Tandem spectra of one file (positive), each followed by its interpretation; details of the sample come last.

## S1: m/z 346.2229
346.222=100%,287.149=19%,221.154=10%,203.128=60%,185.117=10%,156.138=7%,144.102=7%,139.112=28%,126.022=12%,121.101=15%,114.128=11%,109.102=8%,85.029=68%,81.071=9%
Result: CAR 10:1;O2, C17H31NO6, [M+H]+; acylcarnitine by its class-specific fragments. RT = 269 s.
Assigned peaks: 346.222 = precursor | 287.149 = C14H23O6+ (loss of C3H9N) | 221.154 = C14H21O2+ | 203.128 = C10H19O4+ | 185.117 = C10H17O3+ | 156.138 = C9H18NO+ | 144.102 = C7H14NO2+ | 139.112 = C9H15O+ | 121.101 = C9H13+ | 114.128 = C7H16N+ | 109.102 = C8H13+ | 85.029 = C4H5O2+ | 81.071 = C6H9+

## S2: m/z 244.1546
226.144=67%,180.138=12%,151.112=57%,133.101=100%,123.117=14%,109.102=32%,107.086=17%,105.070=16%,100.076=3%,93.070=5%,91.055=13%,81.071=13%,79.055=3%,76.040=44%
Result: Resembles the [M+H]+ spectrum of 3-hydroxynonanoyl glycine (CCCCCCC(O)CC(=O)NCC(=O)O, m/z 232.1543); the precursor differs by +C. (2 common, 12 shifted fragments) Likely C12H21NO4, observed as [M+H]+. The link is tentative. RT = 242 s.
Assigned peaks: 226.144 = C12H20NO3+ (loss of H2O) | 180.138 = C11H18NO+ (loss of CH2O2 + H2O) | 151.112 = C10H15O+ (loss of C2H7NO3) | 133.101 = C10H13+ | 123.117 = C9H15+ | 109.102 = C8H13+ | 107.086 = C8H11+ | 105.070 = C8H9+ | 93.070 = C7H9+ | 91.055 = C7H7+ | 81.071 = C6H9+ | 79.055 = C6H7+ | 76.040 = C2H6NO2+

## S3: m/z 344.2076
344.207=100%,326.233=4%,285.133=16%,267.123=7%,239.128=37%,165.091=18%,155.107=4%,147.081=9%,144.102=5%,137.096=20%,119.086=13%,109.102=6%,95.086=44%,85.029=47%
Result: [M+H]+ of CAR 10:2;O2, C17H29NO6 (rule-based lipid annotation). RT = 249 s.
Assigned peaks: 344.207 = precursor | 285.133 = C14H21O6+ (loss of C3H9N) | 267.123 = C14H19O5+ (loss of C3H11NO) | 239.128 = C13H19O4+ | 165.091 = C10H13O2+ | 155.107 = C9H15O2+ | 147.081 = C10H11O+ | 144.102 = C7H14NO2+ | 137.096 = C9H13O+ | 119.086 = C9H11+ | 109.102 = C8H13+ | 95.086 = C7H11+ | 85.029 = C4H5O2+

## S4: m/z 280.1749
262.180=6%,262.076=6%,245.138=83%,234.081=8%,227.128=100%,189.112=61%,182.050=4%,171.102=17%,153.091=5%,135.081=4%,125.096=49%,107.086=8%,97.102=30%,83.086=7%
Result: C12H26NO6+; most likely C12H22O6 as [M+NH4]+. No structure assigned. Confidence 0.98. RT = 263 s.
Assigned peaks: 245.138 = C12H21O5+ (loss of H2O + NH3) | 227.128 = C12H19O4+ (loss of 2 H2O + NH3) | 189.112 = C9H17O4+ (loss of C3H9NO2) | 171.102 = C9H15O3+ | 153.091 = C9H13O2+ | 135.081 = C9H11O+ | 125.096 = C8H13O+ | 107.086 = C8H11+ | 97.102 = C7H13+ | 83.086 = C6H11+

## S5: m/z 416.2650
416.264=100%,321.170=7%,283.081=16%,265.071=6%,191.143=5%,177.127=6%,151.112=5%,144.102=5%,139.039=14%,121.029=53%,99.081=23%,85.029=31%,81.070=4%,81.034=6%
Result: The ion is C21H38NO7+. Class: Fatty Acyls. Confidence 0.93. RT = 260 s.
Assigned peaks: 416.264 = precursor | 321.170 = C18H25O5+ (loss of C3H13NO2) | 191.143 = C13H19O+ | 177.127 = C12H17O+ | 151.112 = C10H15O+ | 144.102 = C7H14NO2+ | 139.039 = C7H7O3+ | 121.029 = C7H5O2+ | 99.081 = C6H11O+ | 85.029 = C4H5O2+ | 81.070 = C6H9+ | 81.034 = C5H5O+

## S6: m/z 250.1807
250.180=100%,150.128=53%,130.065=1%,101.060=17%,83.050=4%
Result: The ion is C15H24NO2+. Confidence 1.00. RT = 237 s.
Assigned peaks: 250.180 = precursor | 150.128 = C10H16N+ | 101.060 = C5H9O2+ | 83.050 = C5H7O+

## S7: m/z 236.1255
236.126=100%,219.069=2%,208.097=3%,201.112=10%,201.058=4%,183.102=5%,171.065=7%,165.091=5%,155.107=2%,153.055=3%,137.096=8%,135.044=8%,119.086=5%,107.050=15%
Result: The ion is C11H19NNaO3+. Another ion of the same compound would help confirm this. Confidence 0.97. RT = 229 s.
Assigned peaks: 236.126 = precursor | 183.102 = C10H15O3+ (loss of CH4NNa) | 165.091 = C10H13O2+ (loss of CH6NNaO) | 155.107 = C9H15O2+ (loss of C2H4NNaO) | 153.055 = C8H9O3+ (loss of C3H10NNa) | 137.096 = C9H13O+ (loss of C2H6NNaO2) | 135.044 = C8H7O2+ | 119.086 = C9H11+ | 107.050 = C7H7O+

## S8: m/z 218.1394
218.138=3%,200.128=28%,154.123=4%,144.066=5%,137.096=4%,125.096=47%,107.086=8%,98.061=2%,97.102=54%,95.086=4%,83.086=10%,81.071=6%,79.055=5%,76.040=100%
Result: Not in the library, but it fragments like 3-hydroxynonanoyl glycine (CCCCCCC(O)CC(=O)NCC(=O)O) offset by -14.0157 = -CH2. (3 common, 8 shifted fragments) Ion C10H20NO4+, neutral C10H19NO4. Probably one CH2 fewer (demethylated form or lower homolog); the site is not known. The formula is firmer than the structure. RT = 247 s.
Assigned peaks: 218.138 = precursor | 200.128 = C10H18NO3+ (loss of H2O) | 154.123 = C9H16NO+ (loss of CH2O2 + H2O) | 125.096 = C8H13O+ (loss of C2H7NO3) | 107.086 = C8H11+ | 98.061 = C5H8NO+ | 97.102 = C7H13+ | 95.086 = C7H11+ | 83.086 = C6H11+ | 81.071 = C6H9+ | 79.055 = C6H7+ | 76.040 = C2H6NO2+

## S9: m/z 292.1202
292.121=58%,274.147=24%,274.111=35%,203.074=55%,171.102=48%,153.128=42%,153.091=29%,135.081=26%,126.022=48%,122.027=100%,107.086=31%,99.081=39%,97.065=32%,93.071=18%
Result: C12H22NO5S+; most likely C12H21NO5S as [M+H]+. No structure assigned. Class: Carboxylic acids and derivatives. Confidence 0.93. RT = 247 s.
Assigned peaks: 292.121 = precursor | 274.111 = C12H20NO4S+ (loss of H2O) | 203.074 = C9H15O3S+ (loss of C3H7NO2) | 171.102 = C9H15O3+ | 153.128 = C10H17O+ | 153.091 = C9H13O2+ | 135.081 = C9H11O+ | 126.022 = C2H8NO3S+ | 122.027 = C3H8NO2S+ | 107.086 = C8H11+ | 99.081 = C6H11O+ | 97.065 = C6H9O+ | 93.071 = C7H9+

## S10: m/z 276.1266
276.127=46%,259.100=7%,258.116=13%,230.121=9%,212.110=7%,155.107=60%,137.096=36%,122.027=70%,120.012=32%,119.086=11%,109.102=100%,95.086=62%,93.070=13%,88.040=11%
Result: The ion is C12H22NO4S+. Confidence 0.99. RT = 259 s.
Assigned peaks: 276.127 = precursor | 259.100 = C12H19O4S+ (loss of NH3) | 258.116 = C12H20NO3S+ (loss of H2O) | 230.121 = C11H20NO2S+ (loss of CH2O2) | 212.110 = C11H18NOS+ (loss of CH2O2 + H2O) | 155.107 = C9H15O2+ | 137.096 = C9H13O+ | 122.027 = C3H8NO2S+ | 120.012 = C3H6NO2S+ | 119.086 = C9H11+ | 109.102 = C8H13+ | 95.086 = C7H11+ | 93.070 = C7H9+ | 88.040 = C3H6NO2+

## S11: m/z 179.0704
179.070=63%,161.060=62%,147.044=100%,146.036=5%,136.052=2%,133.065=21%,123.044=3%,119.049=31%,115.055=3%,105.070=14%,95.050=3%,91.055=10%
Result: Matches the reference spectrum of Coniferyl aldehyde. Formula C10H10O3, ion [M+H]+, structure c1cc(O)c(OC)cc1C=CC=O. Isomers are not excluded. RT = 260 s.
Assigned peaks: 179.070 = precursor | 161.060 = C10H9O2+ (loss of H2O) | 147.044 = C9H7O2+ coumaroyl acylium | 133.065 = C9H9O+ (loss of CH2O2) | 123.044 = C7H7O2+ from *c1ccc(O)c(OC)c1 | 119.049 = C8H7O+ (loss of C2H4O2) | 115.055 = C9H7+ (loss of CH2O2 + H2O) | 105.070 = C8H9+ (loss of C2H2O3) | 95.050 = C6H7O+ (loss of C4H4O2) | 91.055 = C7H7+ benzyl/tropylium

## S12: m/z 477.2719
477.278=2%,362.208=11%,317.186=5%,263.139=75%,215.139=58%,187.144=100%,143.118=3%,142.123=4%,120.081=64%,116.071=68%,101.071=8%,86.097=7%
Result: C24H37N4O6+; most likely C24H36N4O6 as [M+H]+. No structure assigned. Confidence 0.99. RT = 260 s.
Assigned peaks: 362.208 = C19H28N3O4+ | 317.186 = C18H25N2O3+ | 263.139 = C14H19N2O3+ | 215.139 = C10H19N2O3+ | 187.144 = C9H19N2O2+ | 120.081 = C8H10N+ | 116.071 = C5H10NO2+ | 101.071 = C4H9N2O+ | 86.097 = C5H12N+
Chance of each structure for C24H36N4O6 [M+H]+: 0.19 CCC(C)C(NC(=O)C(N)C(C)O)C(=O)NC(Cc1ccccc1)C(=O)N1CCCC1C(=O)O (in silico) | 0.03 CC(C)CC(NC(=O)C(N)C(C)O)C(=O)NC(Cc1ccccc1)C(=O)N1CCCC1C(=O)O (in silico) | 0.78 not listed

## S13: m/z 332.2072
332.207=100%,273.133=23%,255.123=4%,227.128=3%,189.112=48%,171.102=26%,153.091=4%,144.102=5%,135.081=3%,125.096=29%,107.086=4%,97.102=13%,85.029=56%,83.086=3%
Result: CAR 9:1;O2, C16H29NO6, [M+H]+; acylcarnitine by its class-specific fragments. RT = 233 s.
Assigned peaks: 332.207 = precursor | 273.133 = C13H21O6+ (loss of C3H9N) | 255.123 = C13H19O5+ (loss of C3H11NO) | 227.128 = C12H19O4+ | 189.112 = C9H17O4+ | 171.102 = C9H15O3+ | 153.091 = C9H13O2+ | 144.102 = C7H14NO2+ | 135.081 = C9H11O+ | 125.096 = C8H13O+ | 107.086 = C8H11+ | 97.102 = C7H13+ | 85.029 = C4H5O2+ | 83.086 = C6H11+

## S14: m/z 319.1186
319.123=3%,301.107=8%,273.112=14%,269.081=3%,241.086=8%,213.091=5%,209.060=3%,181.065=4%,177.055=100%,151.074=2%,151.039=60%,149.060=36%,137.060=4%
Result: C17H19O6+; most likely C17H18O6 as [M+H]+. No structure assigned. Confidence 1.00. RT = 248 s.
Assigned peaks: 301.107 = C17H17O5+ (loss of H2O) | 273.112 = C16H17O4+ (loss of CH2O2) | 241.086 = C15H13O3+ (loss of C2H6O3) | 213.091 = C14H13O2+ | 177.055 = C10H9O3+ | 151.039 = C8H7O3+ | 149.060 = C9H9O2+
Chance of each structure for C17H18O6 [M+H]+: 0.41 COc1cc(C(=O)C(CO)c2ccc(O)c(OC)c2)ccc1O | 0.18 Erone, COc1cc(C(=O)C(CO)Oc2ccccc2OC)ccc1O | 0.07 COc1ccc(C(=O)C(O)Cc2ccc(O)c(OC)c2)c(O)c1 | 0.04 COc1ccc(O)c(C(=O)C(CO)c2ccc(OC)c(O)c2)c1 | 0.30 not listed

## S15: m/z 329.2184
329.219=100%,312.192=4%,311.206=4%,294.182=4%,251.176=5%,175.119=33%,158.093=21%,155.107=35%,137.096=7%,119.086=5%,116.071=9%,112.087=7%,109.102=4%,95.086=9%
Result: C15H29N4O4+; most likely C15H28N4O4 as [M+H]+. No structure assigned. Class: Carboxylic acids and derivatives. Confidence 0.96. RT = 245 s.
Assigned peaks: 329.219 = precursor | 312.192 = C15H26N3O4+ (loss of NH3) | 294.182 = C15H24N3O3+ (loss of H2O + NH3) | 251.176 = C14H23N2O2+ (loss of CH6N2O2) | 175.119 = C6H15N4O2+ | 158.093 = C6H12N3O2+ | 155.107 = C9H15O2+ | 137.096 = C9H13O+ | 119.086 = C9H11+ | 116.071 = C5H10NO2+ | 112.087 = C5H10N3+ | 109.102 = C8H13+ | 95.086 = C7H11+

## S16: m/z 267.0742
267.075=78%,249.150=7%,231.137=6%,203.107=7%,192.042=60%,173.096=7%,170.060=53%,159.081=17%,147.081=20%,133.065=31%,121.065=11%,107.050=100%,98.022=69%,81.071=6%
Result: C13H12N2NaO3+; most likely C13H12N2O3 as [M+Na]+. No structure assigned. Confidence 0.91. RT = 267 s.
Assigned peaks: 267.075 = precursor | 192.042 = C11H7NNaO+ (loss of C2H5NO2) | 170.060 = C11H8NO+ (loss of C2H4NNaO2) | 159.081 = C11H11O+ | 147.081 = C10H11O+ | 133.065 = C9H9O+ | 121.065 = C8H9O+ | 107.050 = C7H7O+ | 98.022 = C2H5NNaO2+ | 81.071 = C6H9+
Chance of each structure for C13H12N2O3 [M+Na]+: 0.18 Indolyl-3-acryloylglycine, O=C(O)CNC(=O)C=Cc1c[nH]c2ccccc12 | 0.18 2-[3-(1H-indol-2-yl)prop-2-enoylamino]acetic acid, O=C(O)CNC(=O)C=Cc1cc2ccccc2[nH]1 | 0.64 not listed

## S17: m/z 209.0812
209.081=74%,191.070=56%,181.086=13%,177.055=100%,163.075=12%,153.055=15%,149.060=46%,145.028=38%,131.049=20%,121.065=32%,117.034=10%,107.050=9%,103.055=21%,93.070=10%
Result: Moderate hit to Sinapaldehyde, O(C)c1cc(C=CC=O)cc(OC)c1O; C11H12O4 as [M+H]+. The formula is firmer than the structure. RT = 264 s.
Assigned peaks: 209.081 = precursor | 191.070 = C11H11O3+ (loss of H2O) | 177.055 = C10H9O3+ (loss of CH4O) | 153.055 = C8H9O3+ (loss of C3H4O) | 149.060 = C9H9O2+ (loss of C2H4O2) | 145.028 = C9H5O2+ (loss of C2H8O2) | 131.049 = C9H7O+ (loss of C2H6O3) | 121.065 = C8H9O+ (loss of C3H4O3) | 117.034 = C8H5O+ (loss of C3H8O3) | 107.050 = C7H7O+ | 103.055 = C8H7+ | 93.070 = C7H9+

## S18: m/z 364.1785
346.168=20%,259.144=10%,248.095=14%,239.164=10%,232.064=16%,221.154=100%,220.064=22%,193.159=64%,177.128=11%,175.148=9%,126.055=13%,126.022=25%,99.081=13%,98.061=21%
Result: C16H30NO6S+; most likely C16H29NO6S as [M+H]+. No structure assigned. Class: Fatty Acyls. Confidence 0.91. RT = 261 s.
Assigned peaks: 346.168 = C16H28NO5S+ (loss of H2O) | 248.095 = C10H18NO4S+ | 239.164 = C14H23O3+ | 232.064 = C9H14NO4S+ | 221.154 = C14H21O2+ | 220.064 = C8H14NO4S+ | 193.159 = C13H21O+ | 177.128 = C12H17O+ | 175.148 = C13H19+ | 126.055 = C6H8NO2+ | 126.022 = C2H8NO3S+ | 99.081 = C6H11O+ | 98.061 = C5H8NO+
Chance of each structure for C16H29NO6S [M+H]+: 0.15 CCCCCC(=O)CCC(=O)CCCCC(=O)NCCS(=O)(=O)O (in silico) | 0.03 CCCCCC(=O)CCCC(=O)CCCC(=O)NCCS(=O)(=O)O (in silico) | 0.82 not listed

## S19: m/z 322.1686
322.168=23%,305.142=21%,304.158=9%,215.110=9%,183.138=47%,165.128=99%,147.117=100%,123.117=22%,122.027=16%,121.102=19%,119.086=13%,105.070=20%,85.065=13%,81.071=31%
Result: C14H28NO5S+; most likely C14H27NO5S as [M+H]+. No structure assigned. Confidence 0.96. RT = 244 s.
Assigned peaks: 322.168 = precursor | 305.142 = C14H25O5S+ (loss of NH3) | 304.158 = C14H26NO4S+ (loss of H2O) | 215.110 = C11H19O2S+ | 183.138 = C11H19O2+ | 165.128 = C11H17O+ | 147.117 = C11H15+ | 123.117 = C9H15+ | 122.027 = C3H8NO2S+ | 121.102 = C9H13+ | 119.086 = C9H11+ | 105.070 = C8H9+ | 85.065 = C5H9O+ | 81.071 = C6H9+

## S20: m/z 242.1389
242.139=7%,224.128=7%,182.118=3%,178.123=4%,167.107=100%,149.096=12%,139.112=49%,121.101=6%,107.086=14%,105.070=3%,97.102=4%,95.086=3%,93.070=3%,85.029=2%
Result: The ion is C12H20NO4+. Class: Carboxylic acids and derivatives. Confidence 0.99. RT = 251 s.
Assigned peaks: 242.139 = precursor | 224.128 = C12H18NO3+ (loss of H2O) | 167.107 = C10H15O2+ (loss of C2H5NO2) | 149.096 = C10H13O+ (loss of C2H7NO3) | 139.112 = C9H15O+ | 121.101 = C9H13+ | 107.086 = C8H11+

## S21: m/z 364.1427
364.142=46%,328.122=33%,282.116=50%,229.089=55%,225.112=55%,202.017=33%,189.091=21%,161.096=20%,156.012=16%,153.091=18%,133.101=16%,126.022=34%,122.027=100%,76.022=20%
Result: C15H26NO7S+; most likely C15H25NO7S as [M+H]+. No structure assigned. Confidence 0.95. RT = 238 s.
Assigned peaks: 364.142 = precursor | 328.122 = C15H22NO5S+ (loss of 2 H2O) | 282.116 = C14H20NO3S+ (loss of CH6O4) | 229.089 = C11H17O3S+ | 225.112 = C12H17O4+ | 202.017 = C7H8NO4S+ | 189.091 = C12H13O2+ | 161.096 = C11H13O+ | 156.012 = C6H6NO2S+ | 153.091 = C9H13O2+ | 133.101 = C10H13+ | 126.022 = C2H8NO3S+ | 122.027 = C3H8NO2S+ | 76.022 = C2H6NS+

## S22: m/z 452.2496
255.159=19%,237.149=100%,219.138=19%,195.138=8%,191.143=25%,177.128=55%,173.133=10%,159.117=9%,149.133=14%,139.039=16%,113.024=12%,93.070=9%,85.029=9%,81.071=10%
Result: C20H38NO10+; most likely C20H34O10 as [M+NH4]+. No structure assigned. Confidence 0.99. RT = 260 s.
Assigned peaks: 255.159 = C14H23O4+ | 237.149 = C14H21O3+ | 219.138 = C14H19O2+ | 195.138 = C12H19O2+ | 191.143 = C13H19O+ | 177.128 = C12H17O+ | 173.133 = C13H17+ | 159.117 = C12H15+ | 149.133 = C11H17+ | 139.039 = C7H7O3+ | 113.024 = C5H5O3+ | 93.070 = C7H9+ | 85.029 = C4H5O2+ | 81.071 = C6H9+

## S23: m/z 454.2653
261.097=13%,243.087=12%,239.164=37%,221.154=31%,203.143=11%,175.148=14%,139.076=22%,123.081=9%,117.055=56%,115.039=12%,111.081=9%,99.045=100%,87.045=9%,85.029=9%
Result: C20H40NO10+; most likely C20H36O10 as [M+NH4]+. No structure assigned. Confidence 0.95. RT = 256 s.
Assigned peaks: 243.087 = C11H15O6+ | 239.164 = C14H23O3+ | 221.154 = C14H21O2+ | 203.143 = C14H19O+ | 175.148 = C13H19+ | 139.076 = C8H11O2+ | 123.081 = C8H11O+ | 117.055 = C5H9O3+ | 115.039 = C5H7O3+ | 111.081 = C7H11O+ | 99.045 = C5H7O2+ | 87.045 = C4H7O2+ | 85.029 = C4H5O2+

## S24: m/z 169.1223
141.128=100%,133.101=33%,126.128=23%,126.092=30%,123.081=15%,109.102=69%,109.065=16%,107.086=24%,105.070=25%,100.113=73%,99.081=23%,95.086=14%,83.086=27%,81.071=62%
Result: The ion is C10H17O2+. Confidence 1.00. RT = 263 s.
Assigned peaks: 141.128 = C9H17O+ (loss of CO) | 133.101 = C10H13+ (loss of 2 H2O) | 123.081 = C8H11O+ (loss of C2H6O) | 109.102 = C8H13+ (loss of C2H4O2) | 109.065 = C7H9O+ (loss of C3H8O) | 107.086 = C8H11+ (loss of C2H6O2) | 105.070 = C8H9+ (loss of C2H8O2) | 99.081 = C6H11O+ (loss of C4H6O) | 95.086 = C7H11+ (loss of C3H6O2) | 83.086 = C6H11+ (loss of C4H6O2) | 81.071 = C6H9+ (loss of C4H8O2)

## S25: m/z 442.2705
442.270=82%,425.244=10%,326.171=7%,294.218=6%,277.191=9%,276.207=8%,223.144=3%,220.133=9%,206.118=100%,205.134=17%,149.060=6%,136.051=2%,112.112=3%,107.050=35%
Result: C25H36N3O4+; most likely C25H35N3O4 as [M+H]+. No structure assigned. Class: Phenols. Confidence 0.94. RT = 233 s.
Assigned peaks: 442.270 = precursor | 425.244 = C25H33N2O4+ (loss of NH3) | 294.218 = C16H28N3O2+ | 277.191 = C16H25N2O2+ | 276.207 = C16H26N3O+ | 220.133 = C13H18NO2+ | 206.118 = C12H16NO2+ | 205.134 = C12H17N2O+ | 149.060 = C9H9O2+ | 107.050 = C7H7O+
Chance of each structure for C25H35N3O4 [M+H]+: 0.16 NCCCCN(CCCNC(=O)CCc1ccc(O)cc1)C(=O)CCc1ccc(O)cc1 (in silico) | 0.06 O=C(CCc1ccc(O)cc1)NCCCCNCCCNC(=O)CCc1ccc(O)cc1 (in silico) | 0.78 not listed

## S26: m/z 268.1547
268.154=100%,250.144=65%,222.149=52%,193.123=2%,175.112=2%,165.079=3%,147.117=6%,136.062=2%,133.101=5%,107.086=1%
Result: C14H22NO4+; most likely C14H21NO4 as [M+H]+. No structure assigned. Confidence 0.83. RT = 269 s.
Assigned peaks: 268.154 = precursor | 250.144 = C14H20NO3+ (loss of H2O) | 222.149 = C13H20NO2+ (loss of CH2O2) | 147.117 = C11H15+ | 133.101 = C10H13+

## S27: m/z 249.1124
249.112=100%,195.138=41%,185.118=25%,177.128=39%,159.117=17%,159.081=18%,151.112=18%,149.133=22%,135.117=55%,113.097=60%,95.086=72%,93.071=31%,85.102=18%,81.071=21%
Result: The ion is C14H17O4+. Confidence 0.98. RT = 249 s.
Assigned peaks: 249.112 = precursor | 177.128 = C12H17O+ (loss of C2O3) | 159.117 = C12H15+ (loss of C2H2O4) | 159.081 = C11H11O+ (loss of C3H6O3) | 151.112 = C10H15O+ (loss of C4H2O3) | 149.133 = C11H17+ (loss of C3O4) | 135.117 = C10H15+ | 113.097 = C7H13O+ | 95.086 = C7H11+ | 93.071 = C7H9+ | 85.102 = C6H13+ | 81.071 = C6H9+

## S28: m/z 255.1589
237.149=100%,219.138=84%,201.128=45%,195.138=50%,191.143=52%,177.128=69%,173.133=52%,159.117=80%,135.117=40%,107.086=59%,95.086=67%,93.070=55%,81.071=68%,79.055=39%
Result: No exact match. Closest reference: FA 18:2;O3 ([M+H-H2O]+ 311.2217), shifted by -56.0626 (-C4H8). 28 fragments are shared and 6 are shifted. That gives C14H23O4+. The link is tentative. May be an in-source fragment of S22. RT = 258 s.
Assigned peaks: 237.149 = C14H21O3+ (loss of H2O) | 219.138 = C14H19O2+ (loss of 2 H2O) | 201.128 = C14H17O+ (loss of 3 H2O) | 195.138 = C12H19O2+ (loss of C2H4O2) | 177.128 = C12H17O+ (loss of C2H6O3) | 173.133 = C13H17+ (loss of CH6O4) | 159.117 = C12H15+ (loss of C2H8O4) | 135.117 = C10H15+ | 107.086 = C8H11+ | 95.086 = C7H11+ | 93.070 = C7H9+ | 81.071 = C6H9+ | 79.055 = C6H7+

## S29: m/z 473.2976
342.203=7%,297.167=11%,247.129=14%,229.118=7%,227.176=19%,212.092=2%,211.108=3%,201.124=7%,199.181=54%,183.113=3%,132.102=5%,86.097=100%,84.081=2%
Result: C22H41N4O7+; most likely C22H40N4O7 as [M+H]+. No structure assigned. Confidence 0.93. RT = 263 s.
Assigned peaks: 342.203 = C16H28N3O5+ | 297.167 = C11H25N2O7+ | 247.129 = C10H19N2O5+ | 229.118 = C10H17N2O4+ | 227.176 = C12H23N2O2+ | 201.124 = C9H17N2O3+ | 199.181 = C11H23N2O+ | 132.102 = C6H14NO2+ | 86.097 = C5H12N+

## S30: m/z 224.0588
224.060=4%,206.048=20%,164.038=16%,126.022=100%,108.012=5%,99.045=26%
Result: C7H14NO5S+; most likely C7H13NO5S as [M+H]+. No structure assigned. Class: Fatty Acyls. Confidence 0.97. RT = 257 s.
Assigned peaks: 224.060 = precursor | 206.048 = C7H12NO4S+ (loss of H2O) | 164.038 = C5H10NO3S+ (loss of C2H4O2) | 126.022 = C2H8NO3S+ (loss of C5H6O2) | 108.012 = C2H6NO2S+ | 99.045 = C5H7O2+
Chance of each structure for C7H13NO5S [M+H]+: 0.13 2-(4-oxopentanoylamino)ethanesulfonic acid, CC(=O)CCC(=O)NCCS(=O)(=O)O (in silico) | 0.87 not listed

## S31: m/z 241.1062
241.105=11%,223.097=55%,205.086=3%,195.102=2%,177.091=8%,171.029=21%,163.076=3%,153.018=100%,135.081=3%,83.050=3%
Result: C12H17O5+; most likely C12H16O5 as [M+H]+. No structure assigned. Confidence 0.98. RT = 230 s.
Assigned peaks: 241.105 = precursor | 223.097 = C12H15O4+ (loss of H2O) | 177.091 = C11H13O2+ (loss of CH2O2 + H2O) | 171.029 = C7H7O5+ (loss of C5H10) | 153.018 = C7H5O4+ (loss of C5H12O)

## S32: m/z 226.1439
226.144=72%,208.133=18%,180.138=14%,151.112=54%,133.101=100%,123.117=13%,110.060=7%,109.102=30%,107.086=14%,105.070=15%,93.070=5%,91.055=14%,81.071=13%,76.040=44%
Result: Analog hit: 3-hydroxynonanoyl glycine | CCCCCCC(O)CC(=O)NCC(=O)O | [M+H-H2O]+ | delta +12.0000 | +C. (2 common, 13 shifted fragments) That gives C12H20NO3+. The link is tentative. RT = 253 s.
Assigned peaks: 226.144 = precursor | 208.133 = C12H18NO2+ (loss of H2O) | 180.138 = C11H18NO+ (loss of CH2O2) | 151.112 = C10H15O+ (loss of C2H5NO2) | 133.101 = C10H13+ (loss of C2H7NO3) | 123.117 = C9H15+ | 109.102 = C8H13+ | 107.086 = C8H11+ | 105.070 = C8H9+ | 93.070 = C7H9+ | 91.055 = C7H7+ | 81.071 = C6H9+ | 76.040 = C2H6NO2+

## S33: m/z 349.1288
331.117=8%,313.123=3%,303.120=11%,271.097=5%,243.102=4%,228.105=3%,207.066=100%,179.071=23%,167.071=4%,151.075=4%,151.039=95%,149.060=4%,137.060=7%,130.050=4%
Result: C18H21O7+; most likely C18H20O7 as [M+H]+. No structure assigned. Confidence 0.95. RT = 244 s.
Assigned peaks: 331.117 = C18H19O6+ (loss of H2O) | 271.097 = C16H15O4+ (loss of C2H6O3) | 243.102 = C15H15O3+ | 207.066 = C11H11O4+ | 179.071 = C10H11O3+ | 151.075 = C9H11O2+ | 151.039 = C8H7O3+ | 149.060 = C9H9O2+ | 137.060 = C8H9O2+
Chance of each structure for C18H20O7 [M+H]+: 0.12 COc1cc(C(=O)C(CO)c2cc(OC)c(O)c(OC)c2)ccc1O | 0.88 not listed

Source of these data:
Species: Mus musculus
Acquired on: Q Exactive
Study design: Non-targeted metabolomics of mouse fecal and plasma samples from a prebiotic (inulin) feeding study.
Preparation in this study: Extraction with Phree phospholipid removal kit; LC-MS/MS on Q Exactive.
This injection: extract: Phree phospholipid removal kit; treatment: inulin prebiotic
Project: Plasma and Fecal Samples
